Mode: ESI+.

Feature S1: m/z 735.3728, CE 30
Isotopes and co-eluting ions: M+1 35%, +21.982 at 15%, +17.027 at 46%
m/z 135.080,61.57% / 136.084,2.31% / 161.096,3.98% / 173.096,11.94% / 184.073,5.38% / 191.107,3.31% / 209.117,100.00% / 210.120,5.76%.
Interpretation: C42H55O11+; most likely C42H54O11 as [M+H]+. No structure assigned. Class: Benzene and substituted derivatives. Retention 12.7 min.
Structure candidates for C42H54O11 [M+H]+, most likely first: CC(C)(c1ccc(OCC(O)CO)cc1)c1ccc(OCC(O)COCC(O)COc2ccc(C(C)(C)c3ccc(OCC(O)CO)cc3)cc2)cc1 (in silico) 20%; CC(C)(c1ccc(OCC(O)CO)cc1)c1ccc(OCC(O)COC(CO)COc2ccc(C(C)(C)c3ccc(OCC(O)CO)cc3)cc2)cc1 12%; other 68%
Peak assignments: m/z 135.080 C9H11O+; m/z 173.096 C12H13O+; m/z 209.117 C12H17O3+

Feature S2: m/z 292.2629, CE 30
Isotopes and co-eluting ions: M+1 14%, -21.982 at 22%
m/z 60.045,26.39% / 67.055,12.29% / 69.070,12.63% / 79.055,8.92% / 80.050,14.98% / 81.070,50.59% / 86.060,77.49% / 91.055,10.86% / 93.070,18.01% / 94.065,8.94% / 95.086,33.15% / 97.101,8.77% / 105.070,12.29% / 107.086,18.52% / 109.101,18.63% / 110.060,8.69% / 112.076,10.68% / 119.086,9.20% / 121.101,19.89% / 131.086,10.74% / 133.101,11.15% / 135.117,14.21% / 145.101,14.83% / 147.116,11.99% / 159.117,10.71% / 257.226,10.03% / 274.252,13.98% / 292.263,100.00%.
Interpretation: Composition C19H34NO+; not identified further. Retention 12.8 min.
Peak assignments: m/z 60.045 C2H6NO+; m/z 67.055 C5H7+; m/z 69.070 C5H9+; m/z 79.055 C6H7+; m/z 80.050 C5H6N+; m/z 81.070 C6H9+; m/z 86.060 C4H8NO+; m/z 91.055 C7H7+; m/z 93.070 C7H9+ (loss of C12H25NO); m/z 94.065 C6H8N+ (loss of C13H26O); m/z 95.086 C7H11+ (loss of C12H23NO); m/z 97.101 C7H13+ (loss of C12H21NO); m/z 105.070 C8H9+ (loss of C11H25NO); m/z 107.086 C8H11+ (loss of C11H23NO); m/z 109.101 C8H13+ (loss of C11H21NO); m/z 110.060 C6H8NO+ (loss of C13H26); m/z 112.076 C6H10NO+ (loss of C13H24); m/z 119.086 C9H11+ (loss of C10H23NO); m/z 121.101 C9H13+ (loss of C10H21NO); m/z 131.086 C10H11+ (loss of C9H23NO); m/z 133.101 C10H13+ (loss of C9H21NO); m/z 135.117 C10H15+ (loss of C9H19NO); m/z 145.101 C11H13+ (loss of C8H21NO); m/z 147.116 C11H15+ (loss of C8H19NO); m/z 159.117 C12H15+ (loss of C7H19NO); m/z 257.226 C19H29+ (loss of H2O + NH3); m/z 292.263 C19H34NO+ (precursor)

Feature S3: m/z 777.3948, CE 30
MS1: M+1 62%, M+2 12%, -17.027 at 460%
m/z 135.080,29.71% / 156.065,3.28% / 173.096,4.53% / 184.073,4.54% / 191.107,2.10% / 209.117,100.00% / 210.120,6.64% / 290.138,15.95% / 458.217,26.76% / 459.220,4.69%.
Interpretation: Not annotated. Retention 12.8 min.

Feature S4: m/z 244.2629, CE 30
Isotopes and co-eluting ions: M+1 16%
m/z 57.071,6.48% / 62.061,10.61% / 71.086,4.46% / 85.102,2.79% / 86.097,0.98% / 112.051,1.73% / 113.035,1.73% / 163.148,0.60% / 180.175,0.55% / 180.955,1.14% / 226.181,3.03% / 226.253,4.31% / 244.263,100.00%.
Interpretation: C15H34NO+; most likely C15H33NO as [M+H]+. No structure assigned. Retention 12.8 min.
Structure candidates for C15H33NO [M+H]+, most likely first: 2-(tridecan-2-ylamino)ethanol, CCCCCCCCCCCC(C)NCCO 15%; other 85%
Peak assignments: m/z 57.071 C4H9+ (loss of C11H25NO); m/z 62.061 C2H8NO+ (loss of C13H26); m/z 71.086 C5H11+ (loss of C10H23NO); m/z 85.102 C6H13+ (loss of C9H21NO); m/z 86.097 C5H12N+ (loss of C10H22O); m/z 226.253 C15H32N+ (loss of H2O); m/z 244.263 C15H34NO+ (precursor)

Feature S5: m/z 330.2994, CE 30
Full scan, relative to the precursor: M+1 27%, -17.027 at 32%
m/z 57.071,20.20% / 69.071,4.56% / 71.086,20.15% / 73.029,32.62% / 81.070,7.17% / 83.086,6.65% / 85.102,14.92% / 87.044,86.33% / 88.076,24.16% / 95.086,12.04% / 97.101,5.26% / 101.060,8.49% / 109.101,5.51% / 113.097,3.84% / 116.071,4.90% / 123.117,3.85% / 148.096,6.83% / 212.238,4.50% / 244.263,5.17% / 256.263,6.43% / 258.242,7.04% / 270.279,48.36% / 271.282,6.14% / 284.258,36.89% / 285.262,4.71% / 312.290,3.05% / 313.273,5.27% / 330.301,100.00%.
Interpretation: Composition C19H40NO3+; not identified further. Retention 12.8 min.
Peak assignments: m/z 57.071 C4H9+; m/z 69.071 C5H9+; m/z 71.086 C5H11+; m/z 73.029 C3H5O2+; m/z 81.070 C6H9+; m/z 83.086 C6H11+; m/z 85.102 C6H13+; m/z 87.044 C4H7O2+; m/z 88.076 C4H10NO+; m/z 95.086 C7H11+; m/z 97.101 C7H13+; m/z 101.060 C5H9O2+; m/z 109.101 C8H13+; m/z 113.097 C7H13O+; m/z 116.071 C5H10NO2+; m/z 123.117 C9H15+; m/z 148.096 C6H14NO3+ (loss of C13H26); m/z 212.238 C14H30N+ (loss of C5H10O3); m/z 244.263 C15H34NO+ (loss of C4H6O2); m/z 256.263 C16H34NO+ (loss of C3H6O2); m/z 270.279 C17H36NO+ (loss of C2H4O2); m/z 284.258 C17H34NO2+ (loss of C2H6O); m/z 330.301 C19H40NO3+ (precursor)

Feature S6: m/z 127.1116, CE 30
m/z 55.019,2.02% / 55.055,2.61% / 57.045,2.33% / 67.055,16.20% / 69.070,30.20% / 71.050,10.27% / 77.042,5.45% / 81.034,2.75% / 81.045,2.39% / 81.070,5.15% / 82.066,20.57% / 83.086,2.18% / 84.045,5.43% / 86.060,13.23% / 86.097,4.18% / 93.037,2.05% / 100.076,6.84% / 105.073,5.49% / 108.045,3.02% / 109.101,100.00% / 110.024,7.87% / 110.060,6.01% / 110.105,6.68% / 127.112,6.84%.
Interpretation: Composition C8H15O+; not identified further. May be an in-source fragment. Retention 12.8 min.
Peak assignments: m/z 67.055 C5H7+ (loss of C3H8O); m/z 69.070 C5H9+ (loss of C3H6O); m/z 71.050 C4H7O+ (loss of C4H8); m/z 81.070 C6H9+ (loss of C2H6O); m/z 109.101 C8H13+ (loss of H2O); m/z 127.112 C8H15O+ (precursor)

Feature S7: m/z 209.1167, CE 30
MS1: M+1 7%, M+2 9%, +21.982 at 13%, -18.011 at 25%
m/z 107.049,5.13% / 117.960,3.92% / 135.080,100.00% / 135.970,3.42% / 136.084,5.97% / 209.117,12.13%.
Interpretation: Composition C12H17O3+; not identified further. Retention 12.7 min.
Peak assignments: m/z 107.049 C7H7O+ (loss of C5H10O2); m/z 135.080 C9H11O+ (loss of C3H6O2); m/z 209.117 C12H17O3+ (precursor)

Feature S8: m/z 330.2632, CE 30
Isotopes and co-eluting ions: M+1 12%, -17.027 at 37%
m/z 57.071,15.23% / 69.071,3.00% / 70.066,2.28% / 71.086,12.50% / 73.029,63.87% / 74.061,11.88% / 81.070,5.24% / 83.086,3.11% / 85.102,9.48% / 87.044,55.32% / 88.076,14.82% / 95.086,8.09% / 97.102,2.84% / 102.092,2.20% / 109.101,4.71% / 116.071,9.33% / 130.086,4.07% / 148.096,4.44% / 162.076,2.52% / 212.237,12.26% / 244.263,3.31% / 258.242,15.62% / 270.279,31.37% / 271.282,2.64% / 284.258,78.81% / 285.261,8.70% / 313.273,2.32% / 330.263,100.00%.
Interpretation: C18H36NO4+; most likely C18H35NO4 as [M+H]+. No structure assigned. Retention 12.8 min.
Peak assignments: m/z 57.071 C4H9+; m/z 71.086 C5H11+; m/z 73.029 C3H5O2+; m/z 74.061 C3H8NO+; m/z 81.070 C6H9+; m/z 85.102 C6H13+; m/z 87.044 C4H7O2+; m/z 88.076 C4H10NO+; m/z 95.086 C7H11+; m/z 109.101 C8H13+; m/z 116.071 C5H10NO2+; m/z 130.086 C6H12NO2+; m/z 148.096 C6H14NO3+ (loss of C12H22O); m/z 212.237 C14H30N+ (loss of C4H6O4); m/z 244.263 C15H34NO+ (loss of C3H2O3); m/z 258.242 C15H32NO2+ (loss of C3H4O2); m/z 284.258 C17H34NO2+ (loss of CH2O2); m/z 330.263 C18H36NO4+ (precursor)

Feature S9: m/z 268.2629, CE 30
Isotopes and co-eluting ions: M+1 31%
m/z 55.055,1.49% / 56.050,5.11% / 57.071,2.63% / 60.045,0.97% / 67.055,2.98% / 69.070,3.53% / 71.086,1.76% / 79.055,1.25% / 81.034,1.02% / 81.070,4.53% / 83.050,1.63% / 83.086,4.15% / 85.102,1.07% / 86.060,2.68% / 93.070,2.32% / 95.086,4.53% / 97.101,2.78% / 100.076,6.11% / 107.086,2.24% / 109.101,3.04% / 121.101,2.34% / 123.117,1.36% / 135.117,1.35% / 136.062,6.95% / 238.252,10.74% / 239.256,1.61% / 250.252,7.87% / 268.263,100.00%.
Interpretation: Composition C17H34NO+; not identified further. Retention 12.7 min.
Peak assignments: m/z 55.055 C4H7+; m/z 56.050 C3H6N+; m/z 57.071 C4H9+; m/z 60.045 C2H6NO+; m/z 67.055 C5H7+; m/z 69.070 C5H9+ (loss of C12H25NO); m/z 71.086 C5H11+ (loss of C12H23NO); m/z 79.055 C6H7+ (loss of C11H27NO); m/z 81.034 C5H5O+ (loss of C12H29N); m/z 81.070 C6H9+ (loss of C11H25NO); m/z 83.050 C5H7O+ (loss of C12H27N); m/z 83.086 C6H11+ (loss of C11H23NO); m/z 85.102 C6H13+ (loss of C11H21NO); m/z 86.060 C4H8NO+ (loss of C13H26); m/z 93.070 C7H9+ (loss of C10H25NO); m/z 95.086 C7H11+ (loss of C10H23NO); m/z 97.101 C7H13+ (loss of C10H21NO); m/z 100.076 C5H10NO+ (loss of C12H24); m/z 107.086 C8H11+ (loss of C9H23NO); m/z 109.101 C8H13+ (loss of C9H21NO); m/z 121.101 C9H13+ (loss of C8H21NO); m/z 123.117 C9H15+ (loss of C8H19NO); m/z 135.117 C10H15+ (loss of C7H19NO); m/z 238.252 C16H32N+ (loss of CH2O); m/z 250.252 C17H32N+ (loss of H2O); m/z 268.263 C17H34NO+ (precursor)

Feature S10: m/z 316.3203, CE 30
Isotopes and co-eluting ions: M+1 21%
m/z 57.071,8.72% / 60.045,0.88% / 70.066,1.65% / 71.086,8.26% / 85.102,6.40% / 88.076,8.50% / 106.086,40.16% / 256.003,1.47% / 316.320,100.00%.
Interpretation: Composition C19H42NO2+; not identified further. Retention 12.9 min.
Peak assignments: m/z 57.071 C4H9+; m/z 71.086 C5H11+; m/z 85.102 C6H13+; m/z 316.320 C19H42NO2+ (precursor)

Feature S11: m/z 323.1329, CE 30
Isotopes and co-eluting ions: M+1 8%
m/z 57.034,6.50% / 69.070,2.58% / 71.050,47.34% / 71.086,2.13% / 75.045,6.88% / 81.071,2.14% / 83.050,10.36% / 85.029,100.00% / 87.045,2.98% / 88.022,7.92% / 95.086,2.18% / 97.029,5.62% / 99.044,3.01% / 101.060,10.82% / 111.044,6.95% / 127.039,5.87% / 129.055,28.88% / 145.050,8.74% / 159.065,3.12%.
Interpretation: Composition C13H23O9+; not identified further. Retention 12.7 min.
Structure candidates for C13H24O10 [M+H-H2O]+, most likely first: methyl 2-O-fucopyranosyl-galactoside, COC1OC(CO)C(O)C(O)C1OC1OC(C)C(O)C(O)C1O 6%; COC1C(O)C(CO)OC(O)C1OC1OC(C)C(O)C(O)C1O 6%; other 88%
Peak assignments: m/z 57.034 C3H5O+; m/z 71.050 C4H7O+; m/z 75.045 C3H7O2+; m/z 83.050 C5H7O+; m/z 85.029 C4H5O2+; m/z 97.029 C5H5O2+; m/z 101.060 C5H9O2+; m/z 111.044 C6H7O2+; m/z 127.039 C6H7O3+ (loss of C7H16O6); m/z 129.055 C6H9O3+ (loss of C7H14O6); m/z 145.050 C6H9O4+ (loss of C7H14O5)

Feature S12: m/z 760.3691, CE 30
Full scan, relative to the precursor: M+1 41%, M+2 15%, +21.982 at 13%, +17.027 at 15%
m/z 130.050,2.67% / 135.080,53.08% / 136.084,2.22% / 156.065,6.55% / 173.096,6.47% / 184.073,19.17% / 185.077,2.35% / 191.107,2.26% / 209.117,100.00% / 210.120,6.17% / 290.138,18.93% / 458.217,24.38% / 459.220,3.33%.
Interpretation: No annotation. Retention 12.8 min.

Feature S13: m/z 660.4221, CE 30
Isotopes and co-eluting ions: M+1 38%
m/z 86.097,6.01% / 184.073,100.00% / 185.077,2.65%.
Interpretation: Unassigned. Retention 12.7 min.

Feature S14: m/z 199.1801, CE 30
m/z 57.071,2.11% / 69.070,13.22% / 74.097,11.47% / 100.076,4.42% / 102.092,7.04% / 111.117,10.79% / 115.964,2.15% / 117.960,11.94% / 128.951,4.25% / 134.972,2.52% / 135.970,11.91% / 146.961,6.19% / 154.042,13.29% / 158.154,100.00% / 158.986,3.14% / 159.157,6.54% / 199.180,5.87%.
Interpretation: Composition C11H23N2O+; not identified further. Retention 12.9 min.
Peak assignments: m/z 69.070 C5H9+ (loss of C6H14N2O); m/z 74.097 C4H12N+ (loss of C7H11NO); m/z 100.076 C5H10NO+ (loss of C6H13N); m/z 102.092 C5H12NO+ (loss of C6H11N); m/z 111.117 C8H15+ (loss of C3H8N2O); m/z 158.154 C9H20NO+ (loss of C2H3N); m/z 199.180 C11H23N2O+ (precursor)

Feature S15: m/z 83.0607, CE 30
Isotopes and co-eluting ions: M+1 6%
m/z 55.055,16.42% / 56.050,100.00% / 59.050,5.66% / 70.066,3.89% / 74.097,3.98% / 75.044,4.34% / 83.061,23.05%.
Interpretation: Unassigned. Retention 12.8 min.

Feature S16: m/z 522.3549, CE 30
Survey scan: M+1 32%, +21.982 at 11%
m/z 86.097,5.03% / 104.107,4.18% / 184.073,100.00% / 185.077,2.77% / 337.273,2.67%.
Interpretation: [M+H]+ of LPC 18:1, C26H52NO7P (rule-based lipid annotation). Retention 12.8 min.
Peak assignments: m/z 86.097 C5H12N+; m/z 104.107 C5H14NO+; m/z 184.073 C5H15NO4P+

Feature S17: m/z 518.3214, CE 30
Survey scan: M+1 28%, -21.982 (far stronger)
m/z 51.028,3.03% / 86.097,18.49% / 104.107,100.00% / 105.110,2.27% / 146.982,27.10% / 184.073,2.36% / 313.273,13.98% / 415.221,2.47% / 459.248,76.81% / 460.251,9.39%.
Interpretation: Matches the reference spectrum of LPC 16:0: C24H50NO7P, ion [M+Na]+. Branching and the place of the chain on the backbone are not determined. Retention 12.8 min.
Peak assignments: m/z 86.097 C5H12N+; m/z 104.107 C5H14NO+; m/z 146.982 C2H5NaO4P+; m/z 459.248 C21H41NaO7P+ (loss of C3H9N)

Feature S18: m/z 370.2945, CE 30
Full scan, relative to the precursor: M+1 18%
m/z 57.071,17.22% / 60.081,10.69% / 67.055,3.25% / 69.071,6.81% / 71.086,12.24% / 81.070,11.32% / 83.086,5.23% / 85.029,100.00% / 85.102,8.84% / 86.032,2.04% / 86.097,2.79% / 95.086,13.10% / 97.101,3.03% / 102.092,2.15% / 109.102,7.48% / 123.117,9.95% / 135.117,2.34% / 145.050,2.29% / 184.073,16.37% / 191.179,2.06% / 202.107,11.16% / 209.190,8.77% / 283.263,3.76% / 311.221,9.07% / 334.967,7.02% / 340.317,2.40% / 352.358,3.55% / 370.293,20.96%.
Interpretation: Level 3: CAR 14:1 | C21H39NO4 | [M+H]+. Retention 12.9 min.
Peak assignments: m/z 57.071 C4H9+; m/z 60.081 C3H10N+; m/z 69.071 C5H9+; m/z 71.086 C5H11+; m/z 81.070 C6H9+; m/z 83.086 C6H11+; m/z 85.029 C4H5O2+; m/z 85.102 C6H13+; m/z 95.086 C7H11+; m/z 109.102 C8H13+; m/z 123.117 C9H15+; m/z 184.073 C9H12O4+•; m/z 202.107 C9H16NO4+ (loss of C12H24); m/z 209.190 C14H25O+ (loss of C7H15NO3); m/z 311.221 C18H31O4+ (loss of C3H9N); m/z 370.293 C21H40NO4+ (precursor)

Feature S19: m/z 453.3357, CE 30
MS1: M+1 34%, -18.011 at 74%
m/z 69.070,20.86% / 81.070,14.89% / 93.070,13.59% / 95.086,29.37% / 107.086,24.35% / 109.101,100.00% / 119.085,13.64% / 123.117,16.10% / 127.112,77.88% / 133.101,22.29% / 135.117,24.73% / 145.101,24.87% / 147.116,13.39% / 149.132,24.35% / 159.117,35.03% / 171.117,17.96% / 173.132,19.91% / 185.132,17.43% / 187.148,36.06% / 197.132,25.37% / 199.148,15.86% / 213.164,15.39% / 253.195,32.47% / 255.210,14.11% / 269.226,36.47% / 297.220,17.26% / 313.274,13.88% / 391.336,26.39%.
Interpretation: Composition C30H45O3+; not identified further. Retention 12.8 min.
Peak assignments: m/z 69.070 C5H9+; m/z 81.070 C6H9+; m/z 93.070 C7H9+; m/z 95.086 C7H11+; m/z 107.086 C8H11+; m/z 109.101 C8H13+; m/z 119.085 C9H11+; m/z 123.117 C9H15+; m/z 127.112 C8H15O+; m/z 133.101 C10H13+; m/z 135.117 C10H15+; m/z 145.101 C11H13+; m/z 147.116 C11H15+; m/z 149.132 C11H17+; m/z 159.117 C12H15+; m/z 171.117 C13H15+; m/z 173.132 C13H17+; m/z 185.132 C14H17+; m/z 187.148 C14H19+; m/z 197.132 C15H17+; m/z 199.148 C15H19+; m/z 213.164 C16H21+; m/z 253.195 C19H25+; m/z 255.210 C19H27+ (loss of C11H18O3); m/z 269.226 C20H29+ (loss of C10H16O3); m/z 313.274 C19H37O3+ (loss of C11H8); m/z 391.336 C29H43+ (loss of CH2O3)

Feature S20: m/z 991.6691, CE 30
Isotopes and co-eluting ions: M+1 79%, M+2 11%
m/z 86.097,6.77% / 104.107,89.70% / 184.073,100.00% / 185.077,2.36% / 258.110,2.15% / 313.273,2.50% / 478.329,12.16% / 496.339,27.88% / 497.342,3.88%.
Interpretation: Composition C48H101N2O14P2+; not identified further. Retention 12.9 min.
Peak assignments: m/z 86.097 C5H12N+; m/z 104.107 C5H14NO+; m/z 184.073 C5H15NO4P+; m/z 478.329 C24H49NO6P+

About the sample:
Sample origin: Mus musculus
Mass spectrometer: Thermo Q Exactive Orbitrap
Time: day 21 after surgery
Material: kidney
Method: positive mode
Strain: C57BL/6
Treatment: unilateral ischemia-reperfusion (UIR)
Sample metadata: chromatography: Reversed phase; ACQUITY UPLC® HSS T3 column
Project: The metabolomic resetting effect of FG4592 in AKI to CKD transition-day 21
